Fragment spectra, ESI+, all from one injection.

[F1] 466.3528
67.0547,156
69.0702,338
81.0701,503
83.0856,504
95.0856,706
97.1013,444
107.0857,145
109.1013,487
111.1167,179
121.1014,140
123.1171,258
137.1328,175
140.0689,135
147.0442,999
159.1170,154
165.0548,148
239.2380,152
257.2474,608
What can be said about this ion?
Likely formula C27H44O5 ([M+NH4]+, ion C27H48NO5+). Eluted at 4.1 min.
Peak formulas, by exact mass: 257.2474: C16H33O2+; 239.2380: C16H31O+; 165.0548: C9H9O3+; 159.1170: C12H15+; 147.0442: C9H7O2+; 137.1328: C10H17+; 123.1171: C9H15+; 121.1014: C9H13+; 111.1167: C8H15+; 109.1013: C8H13+; 107.0857: C8H11+; 97.1013: C7H13+; 95.0856: C7H11+; 83.0856: C6H11+; 81.0701: C6H9+; 69.0702: C5H9+; 67.0547: C5H7+

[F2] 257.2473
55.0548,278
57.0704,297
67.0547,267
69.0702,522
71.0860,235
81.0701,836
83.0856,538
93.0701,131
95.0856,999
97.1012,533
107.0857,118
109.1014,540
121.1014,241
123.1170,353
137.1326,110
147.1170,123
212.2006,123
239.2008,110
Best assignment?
Ion formula C16H33O2+; adduct and structure open. Co-elutes with F1, which gives this ion as a fragment: possibly formed in the source. Eluted at 4.1 min.
Peak formulas, by exact mass: 137.1326: C10H17+; 123.1170: C9H15+; 121.1014: C9H13+; 109.1014: C8H13+; 107.0857: C8H11+; 97.1012: C7H13+; 95.0856: C7H11+; 93.0701: C7H9+; 83.0856: C6H11+; 81.0701: C6H9+; 71.0860: C5H11+; 69.0702: C5H9+; 67.0547: C5H7+; 57.0704: C4H9+; 55.0548: C4H7+

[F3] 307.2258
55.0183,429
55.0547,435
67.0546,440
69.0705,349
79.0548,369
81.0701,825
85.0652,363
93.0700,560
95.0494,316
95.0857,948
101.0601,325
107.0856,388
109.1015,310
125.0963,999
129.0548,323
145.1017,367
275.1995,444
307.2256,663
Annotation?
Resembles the [M+H-H2O]+ spectrum of FA 18:3;O2 (m/z 293.2111); the precursor differs by +CH2. Ion formula C19H31O3+. Likely change: one more CH2 (methylated form or homolog). The scaffold is a hypothesis. Eluted at 4.2 min.
Peak formulas, by exact mass: 307.2256: precursor; 275.1995: C18H27O2+; 145.1017: C11H13+; 125.0963: C8H13O+; 109.1015: C8H13+; 107.0856: C8H11+; 95.0857: C7H11+; 95.0494: C6H7O+; 93.0700: C7H9+; 85.0652: C5H9O+; 81.0701: C6H9+; 79.0548: C6H7+; 69.0705: C5H9+; 67.0546: C5H7+; 55.0547: C4H7+; 55.0183: C3H3O+

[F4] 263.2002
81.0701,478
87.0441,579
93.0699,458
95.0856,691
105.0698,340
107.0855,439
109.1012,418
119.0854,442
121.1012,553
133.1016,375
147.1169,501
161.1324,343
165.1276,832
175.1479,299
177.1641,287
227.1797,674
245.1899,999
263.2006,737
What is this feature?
Ion formula C17H27O2+; adduct and structure open. Eluted at 4.1 min.
Peak formulas, by exact mass: 263.2006: precursor; 245.1899: C17H25O+; 227.1797: C17H23+; 177.1641: C13H21+; 175.1479: C13H19+; 165.1276: C11H17O+; 161.1324: C12H17+; 147.1169: C11H15+; 133.1016: C10H13+; 121.1012: C9H13+; 119.0854: C9H11+; 109.1012: C8H13+; 107.0855: C8H11+; 105.0698: C8H9+; 95.0856: C7H11+; 93.0699: C7H9+; 87.0441: C4H7O2+; 81.0701: C6H9+

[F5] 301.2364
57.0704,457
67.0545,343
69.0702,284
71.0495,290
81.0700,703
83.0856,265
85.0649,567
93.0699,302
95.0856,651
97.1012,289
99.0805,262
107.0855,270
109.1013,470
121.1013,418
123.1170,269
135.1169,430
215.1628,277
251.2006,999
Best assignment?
Likely formula C17H32O4 ([M+H]+, ion C17H33O4+). Eluted at 4.2 min.
Peak formulas, by exact mass: 251.2006: C16H27O2+; 135.1169: C10H15+; 123.1170: C9H15+; 121.1013: C9H13+; 109.1013: C8H13+; 107.0855: C8H11+; 99.0805: C6H11O+; 97.1012: C7H13+; 95.0856: C7H11+; 93.0699: C7H9+; 85.0649: C5H9O+; 83.0856: C6H11+; 81.0700: C6H9+; 71.0495: C4H7O+; 69.0702: C5H9+; 67.0545: C5H7+; 57.0704: C4H9+

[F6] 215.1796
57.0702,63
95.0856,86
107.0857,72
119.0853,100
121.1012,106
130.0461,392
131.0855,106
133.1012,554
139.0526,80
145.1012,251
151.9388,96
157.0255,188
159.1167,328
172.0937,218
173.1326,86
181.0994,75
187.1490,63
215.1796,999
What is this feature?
Ion formula C16H23+; adduct and structure open. Eluted at 4.3 min.
Peak formulas, by exact mass: 215.1796: precursor; 187.1490: C14H19+; 173.1326: C13H17+; 159.1167: C12H15+; 145.1012: C11H13+; 133.1012: C10H13+; 131.0855: C10H11+; 121.1012: C9H13+; 119.0853: C9H11+; 107.0857: C8H11+; 95.0856: C7H11+; 57.0702: C4H9+

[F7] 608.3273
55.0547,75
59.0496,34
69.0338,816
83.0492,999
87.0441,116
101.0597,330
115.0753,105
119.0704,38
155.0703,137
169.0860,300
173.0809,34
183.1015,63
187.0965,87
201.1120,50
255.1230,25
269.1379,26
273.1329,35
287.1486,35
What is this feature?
Likely formula C28H46O13 ([M+NH4]+, ion C28H50NO13+). Likely class: Carboxylic acids and derivatives. Eluted at 4.2 min.
Peak formulas, by exact mass: 201.1120: C10H17O4+; 187.0965: C9H15O4+; 183.1015: C10H15O3+; 169.0860: C9H13O3+; 155.0703: C8H11O3+; 115.0753: C6H11O2+; 101.0597: C5H9O2+; 87.0441: C4H7O2+; 83.0492: C5H7O+; 69.0338: C4H5O+; 55.0547: C4H7+

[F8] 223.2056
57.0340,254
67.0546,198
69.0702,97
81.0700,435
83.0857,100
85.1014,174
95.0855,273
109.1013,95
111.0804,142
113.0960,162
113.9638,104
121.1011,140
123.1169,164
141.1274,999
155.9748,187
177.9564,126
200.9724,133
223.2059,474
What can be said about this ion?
Ion formula C15H27O+; adduct and structure open. Eluted at 4.2 min.
Peak formulas, by exact mass: 223.2059: precursor; 141.1274: C9H17O+; 123.1169: C9H15+; 121.1011: C9H13+; 113.0960: C7H13O+; 111.0804: C7H11O+; 109.1013: C8H13+; 95.0855: C7H11+; 85.1014: C6H13+; 83.0857: C6H11+; 81.0700: C6H9+; 69.0702: C5H9+; 67.0546: C5H7+; 57.0340: C3H5O+

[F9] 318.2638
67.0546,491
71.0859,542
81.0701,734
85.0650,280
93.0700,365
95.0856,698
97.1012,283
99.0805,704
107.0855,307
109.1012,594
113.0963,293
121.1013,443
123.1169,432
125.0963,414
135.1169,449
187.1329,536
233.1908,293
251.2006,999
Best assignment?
Likely formula C17H32O4 ([M+NH4]+, ion C17H36NO4+). Eluted at 4.2 min.
Peak formulas, by exact mass: 251.2006: C16H27O2+; 233.1908: C16H25O+; 187.1329: C10H19O3+; 135.1169: C10H15+; 125.0963: C8H13O+; 123.1169: C9H15+; 121.1013: C9H13+; 113.0963: C7H13O+; 109.1012: C8H13+; 107.0855: C8H11+; 99.0805: C6H11O+; 97.1012: C7H13+; 95.0856: C7H11+; 93.0700: C7H9+; 85.0650: C5H9O+; 81.0701: C6H9+; 71.0859: C5H11+; 67.0546: C5H7+

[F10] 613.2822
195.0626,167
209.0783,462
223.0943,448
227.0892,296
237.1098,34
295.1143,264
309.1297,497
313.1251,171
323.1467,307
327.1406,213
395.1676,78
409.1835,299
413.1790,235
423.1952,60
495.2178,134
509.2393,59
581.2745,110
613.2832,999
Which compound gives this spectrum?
Likely formula C28H46O13 ([M+Na]+, ion C28H46NaO13+). Eluted at 4.2 min.
Peak formulas, by exact mass: 613.2832: precursor; 509.2393: C26H37O10+; 495.2178: C23H36NaO10+; 409.1835: C19H30NaO8+; 395.1676: C18H28NaO8+; 327.1406: C14H24NaO7+; 323.1467: C15H24NaO6+; 313.1251: C13H22NaO7+; 309.1297: C14H22NaO6+; 295.1143: C13H20NaO6+; 237.1098: C11H18NaO4+; 227.0892: C9H16NaO5+; 223.0943: C10H16NaO4+; 209.0783: C9H14NaO4+; 195.0626: C8H12NaO4+

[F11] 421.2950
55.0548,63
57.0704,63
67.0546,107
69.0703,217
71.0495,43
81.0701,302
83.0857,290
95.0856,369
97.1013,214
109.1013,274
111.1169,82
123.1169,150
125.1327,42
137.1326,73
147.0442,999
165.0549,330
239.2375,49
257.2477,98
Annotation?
Ion formula C25H41O5+; adduct and structure open. Eluted at 4.0 min.
Peak formulas, by exact mass: 257.2477: C16H33O2+; 239.2375: C16H31O+; 165.0549: C9H9O3+; 147.0442: C9H7O2+; 137.1326: C10H17+; 125.1327: C9H17+; 123.1169: C9H15+; 111.1169: C8H15+; 109.1013: C8H13+; 97.1013: C7H13+; 95.0856: C7H11+; 83.0857: C6H11+; 81.0701: C6H9+; 71.0495: C4H7O+; 69.0703: C5H9+; 67.0546: C5H7+; 57.0704: C4H9+; 55.0548: C4H7+

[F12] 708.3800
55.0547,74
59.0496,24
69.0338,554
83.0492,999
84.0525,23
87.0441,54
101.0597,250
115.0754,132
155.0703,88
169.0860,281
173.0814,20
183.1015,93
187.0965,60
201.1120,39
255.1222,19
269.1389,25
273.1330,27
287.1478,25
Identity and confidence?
Likely formula C33H54O15 ([M+NH4]+, ion C33H58NO15+). Likely class: Carboxylic acids and derivatives. Eluted at 4.5 min.
Peak formulas, by exact mass: 187.0965: C9H15O4+; 183.1015: C10H15O3+; 169.0860: C9H13O3+; 155.0703: C8H11O3+; 115.0754: C6H11O2+; 101.0597: C5H9O2+; 87.0441: C4H7O2+; 83.0492: C5H7O+; 69.0338: C4H5O+; 55.0547: C4H7+

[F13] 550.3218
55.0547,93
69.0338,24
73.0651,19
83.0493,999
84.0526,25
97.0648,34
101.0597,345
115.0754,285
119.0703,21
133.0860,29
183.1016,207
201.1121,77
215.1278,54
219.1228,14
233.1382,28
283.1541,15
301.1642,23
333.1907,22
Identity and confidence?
Likely formula C26H44O11 ([M+NH4]+, ion C26H48NO11+). Eluted at 4.4 min.
Peak formulas, by exact mass: 215.1278: C11H19O4+; 201.1121: C10H17O4+; 183.1016: C10H15O3+; 115.0754: C6H11O2+; 101.0597: C5H9O2+; 83.0493: C5H7O+; 55.0547: C4H7+

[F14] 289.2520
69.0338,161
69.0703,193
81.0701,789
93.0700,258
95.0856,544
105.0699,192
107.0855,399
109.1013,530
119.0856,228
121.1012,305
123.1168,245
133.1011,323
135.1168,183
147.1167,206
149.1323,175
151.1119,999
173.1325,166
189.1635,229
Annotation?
Ion formula C20H33O+; adduct and structure open. Eluted at 4.5 min.
Peak formulas, by exact mass: 189.1635: C14H21+; 173.1325: C13H17+; 151.1119: C10H15O+; 149.1323: C11H17+; 147.1167: C11H15+; 135.1168: C10H15+; 133.1011: C10H13+; 123.1168: C9H15+; 121.1012: C9H13+; 119.0856: C9H11+; 109.1013: C8H13+; 107.0855: C8H11+; 105.0699: C8H9+; 95.0856: C7H11+; 93.0700: C7H9+; 81.0701: C6H9+; 69.0703: C5H9+; 69.0338: C4H5O+

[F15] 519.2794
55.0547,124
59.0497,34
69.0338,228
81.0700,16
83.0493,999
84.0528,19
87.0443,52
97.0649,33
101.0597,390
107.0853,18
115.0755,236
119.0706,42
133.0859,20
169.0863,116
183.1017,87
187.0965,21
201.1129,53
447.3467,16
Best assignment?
Ion formula C25H43O11+; adduct and structure open. Likely class: Carboxylic acids and derivatives. Eluted at 4.2 min.
Peak formulas, by exact mass: 201.1129: C10H17O4+; 183.1017: C10H15O3+; 169.0863: C9H13O3+; 119.0706: C5H11O3+; 115.0755: C6H11O2+; 101.0597: C5H9O2+; 87.0443: C4H7O2+; 83.0493: C5H7O+; 69.0338: C4H5O+; 55.0547: C4H7+

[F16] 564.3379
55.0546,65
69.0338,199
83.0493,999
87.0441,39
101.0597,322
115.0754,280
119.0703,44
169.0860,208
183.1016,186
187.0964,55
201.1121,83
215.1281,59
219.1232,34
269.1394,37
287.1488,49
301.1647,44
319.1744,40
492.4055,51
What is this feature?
Likely formula C27H46O11 ([M+NH4]+, ion C27H50NO11+). Likely class: Carboxylic acids and derivatives. Eluted at 4.2 min.
Peak formulas, by exact mass: 301.1647: C15H25O6+; 287.1488: C14H23O6+; 215.1281: C11H19O4+; 201.1121: C10H17O4+; 187.0964: C9H15O4+; 183.1016: C10H15O3+; 169.0860: C9H13O3+; 119.0703: C5H11O3+; 115.0754: C6H11O2+; 101.0597: C5H9O2+; 83.0493: C5H7O+; 69.0338: C4H5O+; 55.0546: C4H7+

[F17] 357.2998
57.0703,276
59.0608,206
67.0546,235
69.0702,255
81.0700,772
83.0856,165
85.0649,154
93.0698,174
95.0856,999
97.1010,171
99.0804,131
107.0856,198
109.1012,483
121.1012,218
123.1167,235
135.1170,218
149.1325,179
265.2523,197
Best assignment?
[M+H]+ of MG 18:1, C21H40O4. Eluted at 4.5 min.
Peak formulas, by exact mass: 265.2523: C18H33O+; 149.1325: C11H17+; 135.1170: C10H15+; 123.1167: C9H15+; 121.1012: C9H13+; 109.1012: C8H13+; 107.0856: C8H11+; 99.0804: C6H11O+; 97.1010: C7H13+; 95.0856: C7H11+; 93.0698: C7H9+; 85.0649: C5H9O+; 83.0856: C6H11+; 81.0700: C6H9+; 69.0702: C5H9+; 67.0546: C5H7+; 57.0703: C4H9+

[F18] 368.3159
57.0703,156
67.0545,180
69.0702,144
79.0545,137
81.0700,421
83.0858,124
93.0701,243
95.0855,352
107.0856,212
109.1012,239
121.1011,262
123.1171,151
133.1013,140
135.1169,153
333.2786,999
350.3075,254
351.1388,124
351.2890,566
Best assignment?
Ion formula C22H42NO3+; adduct and structure open. Eluted at 4.3 min.
Peak formulas, by exact mass: 351.2890: C22H39O3+; 350.3075: C22H40NO2+; 333.2786: C22H37O2+; 135.1169: C10H15+; 133.1013: C10H13+; 123.1171: C9H15+; 121.1011: C9H13+; 109.1012: C8H13+; 107.0856: C8H11+; 95.0855: C7H11+; 93.0701: C7H9+; 83.0858: C6H11+; 81.0700: C6H9+; 79.0545: C6H7+; 69.0702: C5H9+; 67.0545: C5H7+; 57.0703: C4H9+

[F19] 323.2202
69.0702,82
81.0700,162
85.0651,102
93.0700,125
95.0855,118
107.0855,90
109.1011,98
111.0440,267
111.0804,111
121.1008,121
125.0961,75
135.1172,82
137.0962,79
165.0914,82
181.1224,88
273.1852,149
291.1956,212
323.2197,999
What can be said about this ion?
Not annotated. Eluted at 4.5 min.

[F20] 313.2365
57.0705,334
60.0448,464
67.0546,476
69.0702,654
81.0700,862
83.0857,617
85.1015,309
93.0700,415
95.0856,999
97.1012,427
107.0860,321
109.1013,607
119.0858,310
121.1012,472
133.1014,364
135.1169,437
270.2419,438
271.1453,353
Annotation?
Ion formula C18H33O4+; adduct and structure open. Eluted at 4.4 min.
Peak formulas, by exact mass: 135.1169: C10H15+; 133.1014: C10H13+; 121.1012: C9H13+; 119.0858: C9H11+; 109.1013: C8H13+; 107.0860: C8H11+; 97.1012: C7H13+; 95.0856: C7H11+; 93.0700: C7H9+; 85.1015: C6H13+; 83.0857: C6H11+; 81.0700: C6H9+; 69.0702: C5H9+; 67.0546: C5H7+; 57.0705: C4H9+

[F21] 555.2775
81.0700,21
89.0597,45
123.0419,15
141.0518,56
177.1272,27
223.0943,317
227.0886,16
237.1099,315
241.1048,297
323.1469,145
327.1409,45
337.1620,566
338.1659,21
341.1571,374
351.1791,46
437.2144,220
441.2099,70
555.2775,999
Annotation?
Likely formula C26H44O11 ([M+Na]+, ion C26H44NaO11+). Eluted at 4.4 min.
Peak formulas, by exact mass: 555.2775: precursor; 437.2144: C21H34NaO8+; 341.1571: C15H26NaO7+; 337.1620: C16H26NaO6+; 327.1409: C14H24NaO7+; 323.1469: C15H24NaO6+; 241.1048: C10H18NaO5+; 237.1099: C11H18NaO4+; 223.0943: C10H16NaO4+; 177.1272: C12H17O+; 141.0518: C5H10NaO3+; 89.0597: C4H9O2+

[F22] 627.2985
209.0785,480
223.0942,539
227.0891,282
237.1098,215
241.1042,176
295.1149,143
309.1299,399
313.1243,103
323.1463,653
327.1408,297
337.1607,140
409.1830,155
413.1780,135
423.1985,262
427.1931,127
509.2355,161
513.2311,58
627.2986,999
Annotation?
Likely formula C29H48O13 ([M+Na]+, ion C29H48NaO13+). Eluted at 4.4 min.
Peak formulas, by exact mass: 627.2986: precursor; 509.2355: C24H38NaO10+; 427.1931: C19H32NaO9+; 423.1985: C20H32NaO8+; 413.1780: C18H30NaO9+; 409.1830: C19H30NaO8+; 327.1408: C14H24NaO7+; 323.1463: C15H24NaO6+; 309.1299: C14H22NaO6+; 295.1149: C13H20NaO6+; 241.1042: C10H18NaO5+; 237.1098: C11H18NaO4+; 227.0891: C9H16NaO5+; 223.0942: C10H16NaO4+; 209.0785: C9H14NaO4+

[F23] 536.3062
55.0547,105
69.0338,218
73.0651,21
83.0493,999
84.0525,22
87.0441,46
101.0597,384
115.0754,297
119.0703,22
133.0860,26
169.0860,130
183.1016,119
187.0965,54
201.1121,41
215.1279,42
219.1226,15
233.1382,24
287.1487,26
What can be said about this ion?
Likely formula C25H42O11 ([M+NH4]+, ion C25H46NO11+). Eluted at 4.2 min.
Peak formulas, by exact mass: 215.1279: C11H19O4+; 201.1121: C10H17O4+; 187.0965: C9H15O4+; 183.1016: C10H15O3+; 169.0860: C9H13O3+; 115.0754: C6H11O2+; 101.0597: C5H9O2+; 87.0441: C4H7O2+; 83.0493: C5H7O+; 69.0338: C4H5O+; 55.0547: C4H7+

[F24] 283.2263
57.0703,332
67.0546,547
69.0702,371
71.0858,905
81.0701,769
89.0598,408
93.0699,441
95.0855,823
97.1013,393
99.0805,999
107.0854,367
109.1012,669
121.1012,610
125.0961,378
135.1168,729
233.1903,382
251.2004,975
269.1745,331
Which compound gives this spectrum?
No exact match. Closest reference: FA 18:3;O ([M+H]+ 295.2268), shifted by -12.0000 (-C). Formula C17H30O3, [M+H]+. The link is tentative. Eluted at 4.2 min.
Peak formulas, by exact mass: 135.1168: C10H15+; 125.0961: C8H13O+; 121.1012: C9H13+; 109.1012: C8H13+; 107.0854: C8H11+; 99.0805: C6H11O+; 97.1013: C7H13+; 95.0855: C7H11+; 93.0699: C7H9+; 81.0701: C6H9+; 71.0858: C5H11+; 69.0702: C5H9+; 67.0546: C5H7+; 57.0703: C4H9+

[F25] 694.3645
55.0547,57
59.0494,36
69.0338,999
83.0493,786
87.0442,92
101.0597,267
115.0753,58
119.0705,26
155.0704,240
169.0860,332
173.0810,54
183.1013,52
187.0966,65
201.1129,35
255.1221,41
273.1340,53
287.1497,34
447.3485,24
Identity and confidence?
Likely formula C32H52O15 ([M+NH4]+, ion C32H56NO15+). Likely class: Carboxylic acids and derivatives. Eluted at 4.4 min.
Peak formulas, by exact mass: 273.1340: C13H21O6+; 255.1221: C13H19O5+; 187.0966: C9H15O4+; 183.1013: C10H15O3+; 173.0810: C8H13O4+; 169.0860: C9H13O3+; 155.0704: C8H11O3+; 115.0753: C6H11O2+; 101.0597: C5H9O2+; 87.0442: C4H7O2+; 83.0493: C5H7O+; 69.0338: C4H5O+; 55.0547: C4H7+

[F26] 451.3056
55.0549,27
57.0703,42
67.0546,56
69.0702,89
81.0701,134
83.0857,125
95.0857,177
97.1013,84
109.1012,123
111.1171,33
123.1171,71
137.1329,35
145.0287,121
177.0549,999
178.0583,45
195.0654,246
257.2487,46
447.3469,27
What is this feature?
Likely formula C26H42O6 ([M+H]+, ion C26H43O6+). Eluted at 4.1 min.
Peak formulas, by exact mass: 257.2487: C16H33O2+; 195.0654: C10H11O4+; 177.0549: C10H9O3+; 145.0287: C9H5O2+; 123.1171: C9H15+; 109.1012: C8H13+; 97.1013: C7H13+; 95.0857: C7H11+; 83.0857: C6H11+; 81.0701: C6H9+; 69.0702: C5H9+; 67.0546: C5H7+; 57.0703: C4H9+

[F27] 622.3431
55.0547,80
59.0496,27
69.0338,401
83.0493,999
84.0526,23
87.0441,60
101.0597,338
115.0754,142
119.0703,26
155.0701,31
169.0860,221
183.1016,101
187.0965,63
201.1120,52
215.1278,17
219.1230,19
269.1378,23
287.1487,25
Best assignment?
Likely formula C29H48O13 ([M+NH4]+, ion C29H52NO13+). Eluted at 4.4 min.
Peak formulas, by exact mass: 201.1120: C10H17O4+; 187.0965: C9H15O4+; 183.1016: C10H15O3+; 169.0860: C9H13O3+; 115.0754: C6H11O2+; 101.0597: C5H9O2+; 87.0441: C4H7O2+; 83.0493: C5H7O+; 69.0338: C4H5O+; 55.0547: C4H7+

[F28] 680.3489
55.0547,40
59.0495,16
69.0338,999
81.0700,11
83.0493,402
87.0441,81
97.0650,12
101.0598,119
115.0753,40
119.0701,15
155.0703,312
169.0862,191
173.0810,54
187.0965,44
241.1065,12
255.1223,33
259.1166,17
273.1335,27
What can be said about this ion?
Likely formula C31H50O15 ([M+NH4]+, ion C31H54NO15+). Likely class: Carboxylic acids and derivatives. Eluted at 4.2 min.
Peak formulas, by exact mass: 187.0965: C9H15O4+; 173.0810: C8H13O4+; 169.0862: C9H13O3+; 155.0703: C8H11O3+; 101.0598: C5H9O2+; 87.0441: C4H7O2+; 83.0493: C5H7O+; 69.0338: C4H5O+; 55.0547: C4H7+

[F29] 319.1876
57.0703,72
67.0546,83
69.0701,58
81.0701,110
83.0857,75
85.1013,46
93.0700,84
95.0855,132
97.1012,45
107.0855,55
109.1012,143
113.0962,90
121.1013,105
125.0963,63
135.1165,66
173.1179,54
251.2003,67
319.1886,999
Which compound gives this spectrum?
Ion formula C17H28NaO4+; adduct and structure open. Another ion of the same compound would help confirm this. Eluted at 4.3 min.
Peak formulas, by exact mass: 319.1886: precursor; 251.2003: C16H27O2+; 173.1179: C9H17O3+; 135.1165: C10H15+; 125.0963: C8H13O+; 121.1013: C9H13+; 113.0962: C7H13O+; 109.1012: C8H13+; 107.0855: C8H11+; 97.1012: C7H13+; 95.0855: C7H11+; 93.0700: C7H9+; 85.1013: C6H13+; 83.0857: C6H11+; 81.0701: C6H9+; 69.0701: C5H9+; 67.0546: C5H7+; 57.0703: C4H9+

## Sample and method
Source given for the study: environmental samples
Instrument: Q Exactive
Study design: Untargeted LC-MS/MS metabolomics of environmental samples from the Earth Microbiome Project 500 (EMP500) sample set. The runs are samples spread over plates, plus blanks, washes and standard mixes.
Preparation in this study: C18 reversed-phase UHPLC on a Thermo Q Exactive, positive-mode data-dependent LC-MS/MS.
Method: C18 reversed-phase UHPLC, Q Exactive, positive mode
Dataset: EMP 500 Metabolomics
